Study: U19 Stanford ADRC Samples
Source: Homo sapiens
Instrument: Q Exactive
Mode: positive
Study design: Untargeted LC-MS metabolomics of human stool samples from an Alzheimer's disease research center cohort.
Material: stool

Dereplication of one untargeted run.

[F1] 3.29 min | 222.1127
58.0657 50 C3H8N+ (loss of C9H8O3)
93.0700 14 C7H9+ (loss of C5H7NO3)
113.9639 21
119.0494 48 C8H7O+ (loss of C4H9NO2)
141.9590 24
159.9695 13
162.0915 47 C10H12NO+ (loss of C2H4O2)
165.0549 19 C9H9O3+ (loss of C3H7N)
178.1230 41 C11H16NO+ (loss of CO2)
222.1127 100 C12H16NO3+ (precursor)
-> Ion formula C12H16NO3+; adduct and structure open. Estimated probability 1.00.

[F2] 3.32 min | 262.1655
109.1015 17 C8H13+ (loss of C4H11NO5)
111.0444 34 C6H7O2+ (loss of C6H17NO3)
121.1015 16 C9H13+ (loss of C3H11NO5)
163.1119 37 C11H15O+ (loss of CH9NO4)
181.1227 54 C11H17O2+ (loss of CH7NO3)
191.1070 79 C12H15O2+ (loss of H9NO3)
203.1071 96
209.1176 40 C12H17O3+ (loss of 2 H2O + NH3)
227.1280 100 C12H19O4+ (loss of H2O + NH3)
231.0632 44
-> Likely formula C12H20O5 ([M+NH4]+, ion C12H24NO5+). Estimated probability 0.95.
Chance of each structure for C12H20O5 [M+NH4]+: 4-Oxododecanedioic acid, O=C(O)CCCCCCCC(=O)CCC(=O)O (11%); not listed (89%)

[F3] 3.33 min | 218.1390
55.0548 10 C4H7+ (loss of C6H13NO4)
81.0701 10 C6H9+ (loss of C4H11NO4)
83.0858 24 C6H11+ (loss of C4H9NO4)
95.0857 17 C7H11+ (loss of C3H9NO4)
113.0963 59 C7H13O+ (loss of C3H7NO3)
123.0806 15 C8H11O+ (loss of C2H9NO3)
141.0914 100 C8H13O2+ (loss of C2H7NO2)
183.1022 14 C10H15O3+ (loss of H2O + NH3)
200.1285 8 C10H18NO3+ (loss of H2O)
201.1127 23 C10H17O4+ (loss of NH3)
-> Ion formula C10H20NO4+; adduct and structure open. Estimated probability 1.00.

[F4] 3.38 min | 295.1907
81.0701 45 C6H9+
95.0857 43 C7H11+
101.0598 56 C5H9O2+ (loss of C12H18O2)
125.0966 43 C8H13O+ (loss of C9H14O3)
153.0914 64 C9H13O2+ (loss of C8H14O2)
167.1068 70 C10H15O2+ (loss of C7H12O2)
171.1380 100 C10H19O2+ (loss of C7H8O2)
183.1020 42 C10H15O3+ (loss of C7H12O)
195.1020 49 C11H15O3+ (loss of C6H12O)
295.1891 52 C17H27O4+ (precursor)
-> Ion formula C17H27O4+; adduct and structure open. Estimated probability 0.99.

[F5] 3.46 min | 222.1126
58.0656 57 C3H8N+ (loss of C9H8O3)
91.0543 16 C7H7+ (loss of C5H9NO3)
93.0700 25 C7H9+ (loss of C5H7NO3)
113.9639 29
119.0494 50 C8H7O+ (loss of C4H9NO2)
141.9589 36
159.9693 22
165.0548 21 C9H9O3+ (loss of C3H7N)
178.1229 49 C11H16NO+ (loss of CO2)
222.1126 100 C12H16NO3+ (precursor)
-> Ion formula C12H16NO3+; adduct and structure open. Estimated probability 1.00.
